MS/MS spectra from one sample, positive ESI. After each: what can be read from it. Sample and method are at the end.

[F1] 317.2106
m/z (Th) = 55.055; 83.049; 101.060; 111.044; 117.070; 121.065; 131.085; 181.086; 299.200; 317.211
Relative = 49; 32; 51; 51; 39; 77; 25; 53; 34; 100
ann = C4H7+; C5H7O+; C5H9O2+; C6H7O2+; C9H9+; C8H9O+; C10H11+; C10H13O3+; C20H27O2+ (H2O lost); C20H29O3+ (precursor)
What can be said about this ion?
The ion is C20H29O3+. Confidence 1.00. Retention time: 2.6 min.

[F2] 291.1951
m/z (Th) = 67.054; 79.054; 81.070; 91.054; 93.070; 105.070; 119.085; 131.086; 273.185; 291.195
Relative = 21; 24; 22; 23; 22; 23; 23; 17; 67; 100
ann = C5H7+; C6H7+; C6H9+; C7H7+; C7H9+; C8H9+; C9H11+; C10H11+; C18H25O2+ (H2O lost); C18H27O3+ (precursor)
Best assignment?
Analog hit: Prostaglandin A1 | CCCCCC(O)C=CC1C=CC(=O)C1CCCCCCC(=O)O | [M+H-H2O]+ | delta -28.0313 | -C2H4. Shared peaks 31, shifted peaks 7. That gives C18H27O3+. The formula is firmer than the structure. Retention time: 2.6 min.

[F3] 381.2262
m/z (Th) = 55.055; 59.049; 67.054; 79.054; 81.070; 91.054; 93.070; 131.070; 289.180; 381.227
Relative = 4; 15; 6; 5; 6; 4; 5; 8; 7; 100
ann = C4H7+; C3H7O+; C5H7+; C6H7+; C6H9+; C7H7+; C7H9+; C6H11O3+; C18H25O3+ (C3H8O3 lost); C21H33O6+ (precursor)
What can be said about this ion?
Precursor ion composition C21H33O6+; no structure assigned. Retention time: 2.6 min.

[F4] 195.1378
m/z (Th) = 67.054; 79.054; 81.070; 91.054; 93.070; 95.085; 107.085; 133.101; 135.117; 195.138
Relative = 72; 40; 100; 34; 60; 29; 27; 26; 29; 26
ann = C5H7+; C6H7+; C6H9+; C7H7+; C7H9+; C7H11+; C8H11+ (C4H8O2 lost); C10H13+ (C2H6O2 lost); C10H15+ (C2H4O2 lost); C12H19O2+ (precursor)
What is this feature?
The ion is C12H19O2+. Confidence 1.00. Retention time: 2.7 min.

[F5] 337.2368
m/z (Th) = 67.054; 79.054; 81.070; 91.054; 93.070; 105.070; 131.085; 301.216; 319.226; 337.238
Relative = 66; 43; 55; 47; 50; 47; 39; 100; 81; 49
ann = C5H7+; C6H7+; C6H9+; C7H7+; C7H9+; C8H9+; C10H11+; C20H29O2+ (2 H2O lost); C20H31O3+ (H2O lost); C20H33O4+ (precursor)
Which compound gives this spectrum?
The ion is C20H33O4+. Confidence 1.00. Retention time: 2.7 min.

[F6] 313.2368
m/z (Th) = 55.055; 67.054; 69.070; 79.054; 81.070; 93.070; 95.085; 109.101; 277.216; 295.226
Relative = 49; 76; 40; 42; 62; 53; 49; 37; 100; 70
ann = C4H7+; C5H7+; C5H9+; C6H7+; C6H9+; C7H9+; C7H11+; C8H13+; C18H29O2+ (2 H2O lost); C18H31O3+ (H2O lost)
Annotation?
The ion is C18H33O4+. Confidence 1.00. Retention time: 2.7 min.

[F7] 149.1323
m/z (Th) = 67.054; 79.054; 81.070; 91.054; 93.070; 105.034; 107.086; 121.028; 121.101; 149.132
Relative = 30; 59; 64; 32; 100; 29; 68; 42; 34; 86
ann = C5H7+ (C6H10 lost); C6H7+ (C5H10 lost); C6H9+ (C5H8 lost); C7H7+ (C4H10 lost); C7H9+ (C4H8 lost); -; C8H11+ (C3H6 lost); -; C9H13+ (C2H4 lost); C11H17+ (precursor)
Which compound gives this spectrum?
The ion is C11H17+. Confidence 1.00. Retention time: 2.7 min.

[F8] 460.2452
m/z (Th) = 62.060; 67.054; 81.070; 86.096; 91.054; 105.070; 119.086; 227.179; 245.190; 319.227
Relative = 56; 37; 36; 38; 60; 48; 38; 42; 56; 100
ann = C2H8NO+; C5H7+; C6H9+; -; C7H7+; C8H9+; C9H11+; C17H23+; C17H25O+; C20H31O3+
Which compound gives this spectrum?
[M+H]+ of LPE 17:4, C22H38NO7P (rule-based lipid annotation). Retention time: 2.7 min.

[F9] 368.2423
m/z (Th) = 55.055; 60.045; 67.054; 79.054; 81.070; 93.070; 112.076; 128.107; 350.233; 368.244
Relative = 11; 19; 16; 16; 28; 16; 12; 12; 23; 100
ann = C4H7+; C2H6NO+; C5H7+; C6H7+; C6H9+; C7H9+; C6H10NO+; C7H14NO+; C20H32NO4+ (H2O lost); C20H34NO5+ (precursor)
What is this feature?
Tentative composition C20H34NO5+. Confidence 0.54. Retention time: 2.7 min.

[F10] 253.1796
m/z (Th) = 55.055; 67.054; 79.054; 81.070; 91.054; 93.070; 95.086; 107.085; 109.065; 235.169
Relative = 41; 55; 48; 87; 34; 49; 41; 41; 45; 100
ann = C4H7+; C5H7+; C6H7+; C6H9+; C7H7+; C7H9+; C7H11+; C8H11+; C7H9O+; C15H23O2+ (H2O lost)
Which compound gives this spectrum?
The ion is C15H25O3+. Confidence 1.00. Retention time: 2.7 min.

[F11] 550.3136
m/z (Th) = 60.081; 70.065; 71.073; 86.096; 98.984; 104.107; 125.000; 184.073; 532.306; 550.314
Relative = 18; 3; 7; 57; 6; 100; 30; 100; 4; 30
ann = C3H10N+; -; -; C5H12N+; H4O4P+; C5H14NO+; C2H6O4P+; C5H15NO4P+; -; C26H49NO9P+ (precursor)
Which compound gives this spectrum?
The ion is C26H49NO9P+. Class: Glycerophospholipids. Confidence 0.93. Retention time: 2.7 min.

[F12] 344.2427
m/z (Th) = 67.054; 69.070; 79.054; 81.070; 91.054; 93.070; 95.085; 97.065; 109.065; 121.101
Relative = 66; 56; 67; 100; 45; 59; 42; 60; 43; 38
ann = C5H7+; C5H9+; C6H7+; C6H9+; C7H7+; C7H9+; C7H11+; C6H9O+; C7H9O+; C9H13+
What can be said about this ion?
The ion is C18H34NO5+. Confidence 1.00. Retention time: 2.7 min.

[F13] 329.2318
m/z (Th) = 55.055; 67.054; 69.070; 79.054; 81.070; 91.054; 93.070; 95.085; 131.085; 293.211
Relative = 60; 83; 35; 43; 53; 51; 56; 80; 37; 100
ann = C4H7+; C5H7+; C5H9+; C6H7+; C6H9+; C7H7+; C7H9+; C7H11+; C10H11+; C18H29O3+ (2 H2O lost)
Identity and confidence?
The ion is C18H33O5+. Confidence 1.00. Retention time: 2.7 min.

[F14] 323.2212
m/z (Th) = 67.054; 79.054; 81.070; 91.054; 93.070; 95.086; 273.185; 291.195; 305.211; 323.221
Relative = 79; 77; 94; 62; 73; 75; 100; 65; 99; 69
ann = C5H7+; C6H7+; C6H9+; C7H7+; C7H9+; C7H11+; C18H25O2+ (CH6O2 lost); C18H27O3+ (CH4O lost); C19H29O3+ (H2O lost); C19H31O4+ (precursor)
What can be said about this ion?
The ion is C19H31O4+. Confidence 1.00. Retention time: 2.8 min.

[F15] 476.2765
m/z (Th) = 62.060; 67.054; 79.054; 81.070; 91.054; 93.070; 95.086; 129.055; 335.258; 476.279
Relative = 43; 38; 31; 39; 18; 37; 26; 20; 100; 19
ann = C2H8NO+; C5H7+; C6H7+; C6H9+; C7H7+; C7H9+; C7H11+; C6H9O3+; C21H35O3+; C23H43NO7P+ (precursor)
Annotation?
[M+H]+ of LPE 18:3, C23H42NO7P (rule-based lipid annotation). Retention time: 2.8 min.

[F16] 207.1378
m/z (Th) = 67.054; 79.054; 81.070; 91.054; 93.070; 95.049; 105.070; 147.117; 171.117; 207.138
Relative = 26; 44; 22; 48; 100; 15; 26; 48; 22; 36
ann = C5H7+; C6H7+; C6H9+; C7H7+; C7H9+; C6H7O+; C8H9+; C11H15+ (C2H4O2 lost); C13H15+ (2 H2O lost); C13H19O2+ (precursor)
Best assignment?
The ion is C13H19O2+. Confidence 1.00. Retention time: 2.8 min.

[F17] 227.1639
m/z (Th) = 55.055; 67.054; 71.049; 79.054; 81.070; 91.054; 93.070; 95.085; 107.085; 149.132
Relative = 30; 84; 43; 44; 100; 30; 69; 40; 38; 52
ann = C4H7+; C5H7+; C4H7O+; C6H7+; C6H9+; C7H7+; C7H9+; C7H11+; C8H11+; C11H17+ (C2H6O3 lost)
What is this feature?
The ion is C13H23O3+. Class: Fatty Acyls. Confidence 1.00. Retention time: 2.8 min.

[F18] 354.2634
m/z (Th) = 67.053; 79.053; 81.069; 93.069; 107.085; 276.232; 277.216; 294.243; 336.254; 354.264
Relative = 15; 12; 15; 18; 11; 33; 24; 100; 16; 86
ann = C5H7+; -; -; -; C8H11+; C18H30NO+ (C2H6O3 lost); C18H29O2+ (C2H7NO2 lost); C18H32NO2+ (C2H4O2 lost); C20H34NO3+ (H2O lost); C20H36NO4+ (precursor)
Identity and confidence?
The ion is C20H36NO4+. Confidence 1.00. Retention time: 2.8 min.

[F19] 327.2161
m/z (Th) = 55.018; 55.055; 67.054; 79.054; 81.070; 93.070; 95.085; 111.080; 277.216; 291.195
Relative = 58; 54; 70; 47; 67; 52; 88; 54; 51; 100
ann = -; C4H7+; C5H7+; C6H7+; C6H9+; C7H9+; C7H11+; C7H11O+; -; C18H27O3+ (2 H2O lost)
Which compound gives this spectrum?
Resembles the [M+H]+ spectrum of FA 18:3;O (m/z 295.2268); the precursor differs by +O2. 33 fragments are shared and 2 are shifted. Ion C18H31O5+, neutral C18H30O5. The formula is firmer than the structure. Retention time: 2.8 min.

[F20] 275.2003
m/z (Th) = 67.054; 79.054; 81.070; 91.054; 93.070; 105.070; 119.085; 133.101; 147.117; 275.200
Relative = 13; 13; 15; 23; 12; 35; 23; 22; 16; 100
ann = C5H7+; C6H7+; C6H9+; C7H7+; C7H9+; C8H9+; C9H11+; C10H13+; C11H15+; C18H27O2+ (precursor)
What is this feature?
The ion is C18H27O2+. Class: Fatty Acyls. Confidence 1.00. Retention time: 2.8 min.

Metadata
Species: Mus musculus
Instrument: Q Exactive
Time: 89 days post infection
Method: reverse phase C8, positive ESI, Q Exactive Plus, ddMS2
Health: healthy
Treatment: uninfected control
Material: large intestine tissue
Setting: 7.5 cm from anus
Dataset: Mice GIMap Large-Intestine Positive
Repository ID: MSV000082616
